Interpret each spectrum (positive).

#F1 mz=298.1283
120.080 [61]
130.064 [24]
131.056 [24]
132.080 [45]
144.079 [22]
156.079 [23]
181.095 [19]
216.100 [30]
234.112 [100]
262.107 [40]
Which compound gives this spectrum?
Likely formula C14H19NO6 ([M+H]+, ion C14H20NO6+). It comes off at 32 s.
Possible structures for C14H19NO6 [M+H]+ (probability): 28% O=C(O)C(Cc1ccccc1)NCC1(O)OCC(O)C1O; 5% O=CC(NC(Cc1ccccc1)C(=O)O)C(O)C(O)CO (in silico); 3% O=C(O)C(Cc1ccccc1)N=CC(O)C(O)C(O)CO (in silico); 64% not listed
Fragment ions: 120.080 = C8H10N+; 130.064 = C9H8N+; 132.080 = C9H10N+; 144.079 = C10H10N+; 156.079 = C11H10N+; 216.100 = C13H14NO2+; 234.112 = C13H16NO3+; 262.107 = C14H16NO4+

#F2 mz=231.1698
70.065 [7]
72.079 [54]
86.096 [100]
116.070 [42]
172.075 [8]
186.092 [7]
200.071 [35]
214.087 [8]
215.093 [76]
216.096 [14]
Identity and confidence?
Likely formula C11H22N2O3 ([M+H]+, ion C11H23N2O3+). It comes off at 46 s.
Fragment ions: 70.065 = C4H8N+; 72.079 = C4H10N+; 86.096 = C5H12N+; 116.070 = C5H10NO2+

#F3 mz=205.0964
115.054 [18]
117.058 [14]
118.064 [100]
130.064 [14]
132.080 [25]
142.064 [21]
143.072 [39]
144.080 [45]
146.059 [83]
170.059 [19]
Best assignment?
Tryptophan, C11H12N2O2, [M+H]+, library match (level 2). SMILES NC(Cc1c[nH]c2ccccc12)C(=O)O. It comes off at 48 s.
Fragment ions: 115.054 = C9H7+; 118.064 = C8H8N+ from *c1c[nH]c2ccccc12; 130.064 = C9H8N+ indolylmethyl (quinolinium); 132.080 = C9H10N+ from *Cc1c[nH]c2ccccc12; 142.064 = C10H8N+; 144.080 = C10H10N+; 146.059 = C9H8NO+; 170.059 = C11H8NO+

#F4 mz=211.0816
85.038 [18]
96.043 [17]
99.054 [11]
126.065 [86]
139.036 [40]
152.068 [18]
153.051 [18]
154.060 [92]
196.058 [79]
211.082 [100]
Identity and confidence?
Tentative: 1,3,7-trimethyluric acid (C8H10N4O3, [M+H]+), Cn1c(=O)c2c(nc(O)n2C)n(C)c1=O, or a close isomer. It comes off at 74 s.
Fragment ions: 85.038 = C3H5N2O+; 99.054 = C4H7N2O+; 126.065 = C5H8N3O+; 154.060 = C6H8N3O2+; 211.082 = precursor

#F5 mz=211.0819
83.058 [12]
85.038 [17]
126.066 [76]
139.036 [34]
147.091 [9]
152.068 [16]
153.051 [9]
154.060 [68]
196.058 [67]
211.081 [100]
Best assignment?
Neutral formula C8H10N4O3 ([M+H]+); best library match 1,3,7-trimethyluric acid, SMILES Cn1c(=O)c2c(nc(O)n2C)n(C)c1=O. It comes off at 76 s.
Fragment ions: 83.058 = C4H7N2+; 85.038 = C3H5N2O+; 126.066 = C5H8N3O+; 154.060 = C6H8N3O2+; 211.081 = precursor

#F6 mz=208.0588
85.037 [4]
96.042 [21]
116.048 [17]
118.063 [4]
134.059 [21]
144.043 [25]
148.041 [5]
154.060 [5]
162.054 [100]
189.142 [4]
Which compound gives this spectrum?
Likely formula C10H9NO4 ([M+H]+, ion C10H10NO4+). Class: Indoles and derivatives. It comes off at 81 s.
Possible structures for C10H9NO4 [M+H]+ (probability): 14% 2-(7-hydroxy-2-oxo-1,3-dihydroindol-3-yl)acetic acid, O=C(O)CC1C(=O)Nc2c(O)cccc21; 5% 2-(6-hydroxy-2-oxo-1,3-dihydroindol-3-yl)acetic acid, O=C(O)CC1C(=O)Nc2cc(O)ccc21; 3% 2-(5-hydroxy-2-oxo-1,3-dihydroindol-3-yl)acetic acid, O=C(O)CC1C(=O)Nc2ccc(O)cc21 (in silico); 78% not listed
Fragment ions: 116.048 = C8H6N+; 134.059 = C8H8NO+; 144.043 = C9H6NO+; 162.054 = C9H8NO2+

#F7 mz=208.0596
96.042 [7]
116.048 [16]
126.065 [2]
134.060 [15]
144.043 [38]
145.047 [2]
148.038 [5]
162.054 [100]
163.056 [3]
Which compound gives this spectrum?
Likely formula C10H9NO4 ([M+H]+, ion C10H10NO4+). It comes off at 82 s.
Possible structures for C10H9NO4 [M+H]+ (probability): 14% 2-(7-hydroxy-2-oxo-1,3-dihydroindol-3-yl)acetic acid, O=C(O)CC1C(=O)Nc2c(O)cccc21; 5% 2-(6-hydroxy-2-oxo-1,3-dihydroindol-3-yl)acetic acid, O=C(O)CC1C(=O)Nc2cc(O)ccc21; 3% 2-(5-hydroxy-2-oxo-1,3-dihydroindol-3-yl)acetic acid, O=C(O)CC1C(=O)Nc2ccc(O)cc21 (in silico); 78% not listed
Fragment ions: 96.042 = C5H6NO+; 116.048 = C8H6N+; 134.060 = C8H8NO+; 144.043 = C9H6NO+; 148.038 = C8H6NO2+; 162.054 = C9H8NO2+

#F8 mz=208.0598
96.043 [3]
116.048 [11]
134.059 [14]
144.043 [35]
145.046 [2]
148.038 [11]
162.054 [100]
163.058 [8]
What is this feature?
Likely formula C10H9NO4 ([M+H]+, ion C10H10NO4+). It comes off at 84 s.
Possible structures for C10H9NO4 [M+H]+ (probability): 14% 2-(7-hydroxy-2-oxo-1,3-dihydroindol-3-yl)acetic acid, O=C(O)CC1C(=O)Nc2c(O)cccc21; 5% 2-(6-hydroxy-2-oxo-1,3-dihydroindol-3-yl)acetic acid, O=C(O)CC1C(=O)Nc2cc(O)ccc21; 3% 2-(5-hydroxy-2-oxo-1,3-dihydroindol-3-yl)acetic acid, O=C(O)CC1C(=O)Nc2ccc(O)cc21 (in silico); 78% not listed
Fragment ions: 116.048 = C8H6N+; 134.059 = C8H8NO+; 144.043 = C9H6NO+; 148.038 = C8H6NO2+; 162.054 = C9H8NO2+

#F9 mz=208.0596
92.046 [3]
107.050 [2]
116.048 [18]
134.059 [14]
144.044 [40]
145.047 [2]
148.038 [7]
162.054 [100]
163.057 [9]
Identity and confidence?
Likely formula C10H9NO4 ([M+H]+, ion C10H10NO4+). Class: Indoles and derivatives. It comes off at 89 s.
Possible structures for C10H9NO4 [M+H]+ (probability): 14% 2-(7-hydroxy-2-oxo-1,3-dihydroindol-3-yl)acetic acid, O=C(O)CC1C(=O)Nc2c(O)cccc21; 5% 2-(6-hydroxy-2-oxo-1,3-dihydroindol-3-yl)acetic acid, O=C(O)CC1C(=O)Nc2cc(O)ccc21; 3% 2-(5-hydroxy-2-oxo-1,3-dihydroindol-3-yl)acetic acid, O=C(O)CC1C(=O)Nc2ccc(O)cc21 (in silico); 78% not listed
Fragment ions: 116.048 = C8H6N+; 134.059 = C8H8NO+; 144.044 = C9H6NO+; 148.038 = C8H6NO2+; 162.054 = C9H8NO2+

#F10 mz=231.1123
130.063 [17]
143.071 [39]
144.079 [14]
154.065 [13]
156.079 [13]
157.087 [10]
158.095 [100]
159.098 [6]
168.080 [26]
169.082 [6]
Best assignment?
Putatively Tetrahydroharman-3-carboxylic acid (C13H14N2O2, [M+H]+): CC1NC(C(=O)O)Cc2c1[nH]c1ccccc21. It comes off at 95 s.
Fragment ions: 130.063 = C9H8N+ indolylmethyl (quinolinium); 144.079 = C10H10N+; 154.065 = C11H8N+; 156.079 = C11H10N+; 158.095 = C11H12N+; 168.080 = C12H10N+

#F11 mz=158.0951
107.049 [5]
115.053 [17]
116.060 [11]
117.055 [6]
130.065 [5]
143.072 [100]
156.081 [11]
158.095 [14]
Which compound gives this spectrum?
Ion formula C11H12N+; adduct and structure open. It comes off at 97 s.
Fragment ions: 115.053 = C9H7+; 130.065 = C9H8N+; 158.095 = precursor

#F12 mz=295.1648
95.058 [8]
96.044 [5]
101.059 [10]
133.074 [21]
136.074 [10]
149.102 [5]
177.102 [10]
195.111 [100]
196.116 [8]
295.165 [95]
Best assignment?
Ion formula C15H23N2O4+; adduct and structure open. It comes off at 117 s.
Fragment ions: 96.044 = C5H6NO+; 101.059 = C5H9O2+; 133.074 = C8H9N2+; 136.074 = C8H10NO+; 177.102 = C10H13N2O+; 195.111 = C10H15N2O2+; 295.165 = precursor

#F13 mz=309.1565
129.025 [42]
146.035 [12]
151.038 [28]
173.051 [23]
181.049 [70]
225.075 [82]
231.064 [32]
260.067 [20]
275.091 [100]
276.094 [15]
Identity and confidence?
Unassigned. It comes off at 123 s.

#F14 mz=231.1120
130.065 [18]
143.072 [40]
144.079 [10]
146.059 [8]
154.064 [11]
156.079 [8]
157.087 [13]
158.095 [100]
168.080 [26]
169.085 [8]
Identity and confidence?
[M+H]+, C13H14N2O2, CC1NC(C(=O)O)Cc2c1[nH]c1ccccc21, Tetrahydroharman-3-carboxylic acid [level 2]. It comes off at 133 s.
Fragment ions: 130.065 = C9H8N+ indolylmethyl (quinolinium); 144.079 = C10H10N+; 146.059 = C9H8NO+; 154.064 = C11H8N+; 156.079 = C11H10N+; 158.095 = C11H12N+; 168.080 = C12H10N+

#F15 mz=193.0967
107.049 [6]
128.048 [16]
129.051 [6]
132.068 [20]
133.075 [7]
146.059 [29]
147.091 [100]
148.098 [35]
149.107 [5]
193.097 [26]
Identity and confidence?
Likely formula C10H12N2O2 ([M+H]+, ion C10H13N2O2+). It comes off at 145 s.
Fragment ions: 107.049 = C7H7O+; 128.048 = C9H6N+; 133.075 = C8H9N2+; 146.059 = C9H8NO+; 147.091 = C9H11N2+; 149.107 = C9H13N2+; 193.097 = precursor

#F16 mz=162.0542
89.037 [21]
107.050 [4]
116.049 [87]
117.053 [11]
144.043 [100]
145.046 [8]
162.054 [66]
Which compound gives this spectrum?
Likely formula C9H7NO2 ([M+H]+, ion C9H8NO2+). It comes off at 146 s.
Possible structures for C9H7NO2 [M+H]+ (probability): 18% 2,4-Quinolinediol, Oc1cc(O)c2ccccc2n1; 6% 2,8-Quinolinediol, O=c1ccc2cccc(O)c2[nH]1; 4% quinoline-2,6-diol, Oc1ccc2nc(O)ccc2c1; 4% 7-hydroxy-1H-quinolin-2-one, O=c1ccc2ccc(O)cc2[nH]1; 68% not listed
Fragment ions: 89.037 = C7H5+; 116.049 = C8H6N+; 144.043 = C9H6NO+; 162.054 = precursor

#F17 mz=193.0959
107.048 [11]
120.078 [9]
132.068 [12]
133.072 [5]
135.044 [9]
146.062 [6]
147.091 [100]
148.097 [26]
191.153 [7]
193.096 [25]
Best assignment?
Ion formula C10H13N2O2+; adduct and structure open. It comes off at 152 s.
Fragment ions: 107.048 = C7H7O+; 135.044 = C8H7O2+; 147.091 = C9H11N2+; 193.096 = precursor

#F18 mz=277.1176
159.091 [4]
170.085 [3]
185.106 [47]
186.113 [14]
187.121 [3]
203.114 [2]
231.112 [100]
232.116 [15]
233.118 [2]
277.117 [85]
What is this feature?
Likely formula C14H16N2O4 ([M+H]+, ion C14H17N2O4+). It comes off at 172 s.
Fragment ions: 159.091 = C10H11N2+; 185.106 = C12H13N2+; 231.112 = C13H15N2O2+; 277.117 = precursor

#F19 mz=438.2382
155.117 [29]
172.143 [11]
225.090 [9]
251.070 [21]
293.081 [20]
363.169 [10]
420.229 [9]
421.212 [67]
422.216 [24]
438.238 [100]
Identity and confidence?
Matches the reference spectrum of Lunarine. Formula C25H31N3O4, ion [M+H]+, structure O=C1CCC23C=CC(=O)NCCCCNCCCNC(=O)C=Cc4ccc(c2c4)OC3C1. It comes off at 182 s.
Fragment ions: 155.117 = C8H15N2O+; 172.143 = C8H18N3O+; 225.090 = C15H13O2+; 251.070 = C16H11O3+; 293.081 = C18H13O4+; 363.169 = C22H23N2O3+; 421.212 = C25H29N2O4+; 438.238 = precursor

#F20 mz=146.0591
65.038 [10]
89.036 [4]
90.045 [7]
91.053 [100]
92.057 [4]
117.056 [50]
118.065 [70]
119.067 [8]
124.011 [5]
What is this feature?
Ion formula C9H8NO+; adduct and structure open. It comes off at 186 s.
Fragment ions: 65.038 = C5H5+; 91.053 = C7H7+; 118.065 = C8H8N+

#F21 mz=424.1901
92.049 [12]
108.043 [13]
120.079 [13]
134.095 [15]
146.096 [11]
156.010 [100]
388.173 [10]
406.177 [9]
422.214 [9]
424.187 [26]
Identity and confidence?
Likely formula C20H29N3O5S ([M+H]+, ion C20H30N3O5S+). Class: Benzene and substituted derivatives. It comes off at 189 s.
Possible structures for C20H29N3O5S [M+H]+ (probability): 16% CC(O)(CO)CN(CC(O)C(N)Cc1ccccc1)S(=O)(=O)c1ccc(N)cc1 (in silico); 84% not listed
Fragment ions: 92.049 = C6H6N+; 108.043 = C6H6NO+; 120.079 = C8H10N+; 134.095 = C9H12N+; 146.096 = C10H12N+; 156.010 = C6H6NO2S+; 406.177 = C20H28N3O4S+; 424.187 = precursor

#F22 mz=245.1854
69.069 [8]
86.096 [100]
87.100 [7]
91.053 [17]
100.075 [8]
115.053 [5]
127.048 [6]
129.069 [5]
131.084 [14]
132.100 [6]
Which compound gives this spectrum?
Likely formula C12H24N2O3 ([M+H]+, ion C12H25N2O3+). It comes off at 197 s.
Possible structures for C12H24N2O3 [M+H]+ (probability): 6% Isoleucylisoleucine, CCC(C)C(N)C(=O)NC(C(=O)O)C(C)CC; 5% Leucylleucine, CC(C)CC(N)C(=O)NC(CC(C)C)C(=O)O; 5% H-Leu-Ile-OH, CCC(C)C(NC(=O)C(N)CC(C)C)C(=O)O; 4% H-Ile-Leu-OH, CCC(C)C(N)C(=O)NC(CC(C)C)C(=O)O; 80% not listed
Fragment ions: 69.069 = C5H9+; 86.096 = C5H12N+; 91.053 = C7H7+; 100.075 = C5H10NO+; 115.053 = C9H7+; 127.048 = C5H7N2O2+; 129.069 = C10H9+; 131.084 = C10H11+; 132.100 = C6H14NO2+

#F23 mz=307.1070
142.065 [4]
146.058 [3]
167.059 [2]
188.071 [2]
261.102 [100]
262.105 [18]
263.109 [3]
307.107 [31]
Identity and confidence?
Likely formula C18H14N2O3 ([M+H]+, ion C18H15N2O3+). It comes off at 200 s.
Fragment ions: 261.102 = C17H13N2O+; 307.107 = precursor

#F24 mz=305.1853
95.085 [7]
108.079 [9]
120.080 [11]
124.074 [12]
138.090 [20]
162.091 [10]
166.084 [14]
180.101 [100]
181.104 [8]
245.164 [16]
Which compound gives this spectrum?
Ion formula C17H25N2O3+; adduct and structure open. It comes off at 219 s.
Fragment ions: 95.085 = C7H11+; 108.079 = C7H10N+; 120.080 = C8H10N+; 124.074 = C7H10NO+; 138.090 = C8H12NO+; 162.091 = C10H12NO+; 166.084 = C9H12NO2+; 180.101 = C10H14NO2+; 245.164 = C15H21N2O+

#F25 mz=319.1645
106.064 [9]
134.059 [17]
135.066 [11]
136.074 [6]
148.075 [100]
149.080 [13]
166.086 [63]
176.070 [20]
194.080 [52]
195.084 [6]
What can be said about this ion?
Likely formula C17H22N2O4 ([M+H]+, ion C17H23N2O4+). It comes off at 231 s.
Fragment ions: 106.064 = C7H8N+; 134.059 = C8H8NO+; 136.074 = C8H10NO+; 148.075 = C9H10NO+; 166.086 = C9H12NO2+; 176.070 = C10H10NO2+; 194.080 = C10H12NO3+

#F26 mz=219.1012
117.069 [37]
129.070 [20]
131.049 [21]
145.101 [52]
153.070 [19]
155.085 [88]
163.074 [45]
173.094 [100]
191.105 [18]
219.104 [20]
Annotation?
Likely formula C13H14O3 ([M+H]+, ion C13H15O3+). It comes off at 243 s.
Possible structures for C13H14O3 [M+H]+ (probability): 13% 2-(2-methyl-3-oxo-1,2-dihydroinden-5-yl)propanoic acid, CC1Cc2ccc(C(C)C(=O)O)cc2C1=O; 87% not listed
Fragment ions: 117.069 = C9H9+; 129.070 = C10H9+; 131.049 = C9H7O+; 145.101 = C11H13+; 155.085 = C12H11+; 163.074 = C10H11O2+; 173.094 = C12H13O+; 191.105 = C12H15O2+

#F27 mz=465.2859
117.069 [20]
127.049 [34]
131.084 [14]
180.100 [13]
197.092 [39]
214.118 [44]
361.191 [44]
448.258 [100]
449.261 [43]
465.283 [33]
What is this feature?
Ion formula C27H37N4O3+; adduct and structure open. It comes off at 249 s.
Fragment ions: 117.069 = C9H9+; 127.049 = C5H7N2O2+; 131.084 = C10H11+; 180.100 = C10H14NO2+; 197.092 = C9H13N2O3+; 214.118 = C9H16N3O3+; 361.191 = C23H25N2O2+; 448.258 = C27H34N3O3+; 465.283 = precursor

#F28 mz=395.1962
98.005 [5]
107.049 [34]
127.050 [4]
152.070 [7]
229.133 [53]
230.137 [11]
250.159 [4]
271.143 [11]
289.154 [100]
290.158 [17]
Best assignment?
Likely formula C23H26N2O4 ([M+H]+, ion C23H27N2O4+). It comes off at 295 s.
Fragment ions: 107.049 = C7H7O+; 127.050 = C5H7N2O2+; 152.070 = C8H10NO2+; 229.133 = C14H17N2O+; 250.159 = C18H20N+; 271.143 = C16H19N2O2+

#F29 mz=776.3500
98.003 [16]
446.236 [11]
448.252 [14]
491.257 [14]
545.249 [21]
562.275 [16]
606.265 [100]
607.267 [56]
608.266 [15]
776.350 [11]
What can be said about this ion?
[M+H]+ of C40H53N7O5S2: Cobicistat, CC(C)c1nc(CN(C)C(=O)NC(CCN2CCOCC2)C(=O)NC(CCC(Cc2ccccc2)NC(=O)OCc2cncs2)Cc2ccccc2)cs1. It comes off at 311 s.
Possible structures for C40H53N7O5S2 [M+H]+ (probability): 93% Cobicistat, CC(C)c1nc(CN(C)C(=O)NC(CCN2CCOCC2)C(=O)NC(CCC(Cc2ccccc2)NC(=O)OCc2cncs2)Cc2ccccc2)cs1; 7% not listed

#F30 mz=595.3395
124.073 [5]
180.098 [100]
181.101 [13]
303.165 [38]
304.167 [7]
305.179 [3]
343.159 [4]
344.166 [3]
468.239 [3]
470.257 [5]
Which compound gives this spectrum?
Unknown. It comes off at 316 s.

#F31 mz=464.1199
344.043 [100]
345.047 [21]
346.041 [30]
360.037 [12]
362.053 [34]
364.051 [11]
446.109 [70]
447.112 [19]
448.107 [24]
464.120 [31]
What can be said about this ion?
Likely formula C23H23ClFNO6 ([M+H]+, ion C23H24ClFNO6+). Class: Quinolines and derivatives. It comes off at 326 s.
Possible structures for C23H23ClFNO6 [M+H]+ (probability): 18% COc1cc2c(cc1Cc1cccc(Cl)c1F)c(=O)c(C(=O)O)cn2C(CO)C(C)CO (in silico); 3% COc1cc(Cc2cccc(Cl)c2F)c2c(c1)N(C(CO)C(C)C)C(=O)C(C(=O)O)C2=O; 79% not listed
Fragment ions: 346.041 = C21H10ClFNO+; 364.051 = C21H12ClFNO2+; 446.109 = C23H22ClFNO5+; 464.120 = precursor

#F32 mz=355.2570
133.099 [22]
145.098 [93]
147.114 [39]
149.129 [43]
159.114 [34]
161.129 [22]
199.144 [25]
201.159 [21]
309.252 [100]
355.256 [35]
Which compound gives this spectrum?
Precursor ion composition C22H36NaO2+; no structure assigned. It comes off at 336 s.

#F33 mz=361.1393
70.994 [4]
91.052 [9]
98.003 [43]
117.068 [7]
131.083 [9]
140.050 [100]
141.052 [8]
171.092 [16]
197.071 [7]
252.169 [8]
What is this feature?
Not annotated. It comes off at 343 s.

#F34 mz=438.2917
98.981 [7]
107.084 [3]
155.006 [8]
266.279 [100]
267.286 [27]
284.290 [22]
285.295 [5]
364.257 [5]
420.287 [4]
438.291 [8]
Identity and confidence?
Not annotated. It comes off at 392 s.

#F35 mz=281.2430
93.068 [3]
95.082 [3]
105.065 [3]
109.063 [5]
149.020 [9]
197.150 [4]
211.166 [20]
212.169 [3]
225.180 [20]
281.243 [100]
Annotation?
Unknown. It comes off at 412 s.

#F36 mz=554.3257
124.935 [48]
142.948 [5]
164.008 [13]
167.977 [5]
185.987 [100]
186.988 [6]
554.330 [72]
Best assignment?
Not annotated. It comes off at 476 s.

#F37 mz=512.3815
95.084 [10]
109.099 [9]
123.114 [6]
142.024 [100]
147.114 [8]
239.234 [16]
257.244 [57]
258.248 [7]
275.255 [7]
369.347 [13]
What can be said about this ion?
Likely formula C29H54NO4P ([M+H]+, ion C29H55NO4P+). Class: Steroids and steroid derivatives. It comes off at 491 s.
Possible structures for C29H54NO4P [M+H]+ (probability): 18% CC(C)CCCC(C)C1CCC2C3CCC4CC(OP(=O)(O)OCCN)CCC4(C)C3CCC12C (in silico); 3% CC(C)CCCC(C)C1CCC2C3CCC4CC(NCCOP(=O)(O)O)CCC4(C)C3CCC12C (in silico); 79% not listed
Fragment ions: 95.084 = C7H11+; 109.099 = C8H13+; 123.114 = C9H15+; 142.024 = C2H9NO4P+; 239.234 = C16H31O+; 369.347 = C27H45+

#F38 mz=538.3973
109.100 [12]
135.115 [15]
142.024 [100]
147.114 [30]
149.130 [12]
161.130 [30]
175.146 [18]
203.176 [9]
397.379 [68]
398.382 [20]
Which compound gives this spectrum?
[M+H]+ of C31H56NO4P; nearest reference O=P(O)(OCCN)OC1CCC2(C)C(=CCC3C2CCC2(C)C(C(C)CCC(CC)C(C)C)CCC32)C1, or a close isomer. It comes off at 518 s.
Fragment ions: 109.100 = C8H13+; 135.115 = C10H15+; 142.024 = C2H9NO4P+; 147.114 = C11H15+; 149.130 = C11H17+; 161.130 = C12H17+; 175.146 = C13H19+; 203.176 = C15H23+; 397.379 = C29H49+

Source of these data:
Species: Homo sapiens
Acquired on: maXis
Study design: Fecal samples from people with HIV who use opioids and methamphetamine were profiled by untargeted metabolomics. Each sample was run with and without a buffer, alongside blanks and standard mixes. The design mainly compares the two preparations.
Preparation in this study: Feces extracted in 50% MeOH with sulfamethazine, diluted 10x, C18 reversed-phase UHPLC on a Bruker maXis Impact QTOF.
Method: C18 RP-UHPLC, Bruker maXis Impact
Clinical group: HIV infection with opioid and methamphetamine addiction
Treatment: no buffer
Material: feces
Extract: 50% methanol
Dataset: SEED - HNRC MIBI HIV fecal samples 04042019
Tags: CMI, SEED, HIV, fecal, Human
Repository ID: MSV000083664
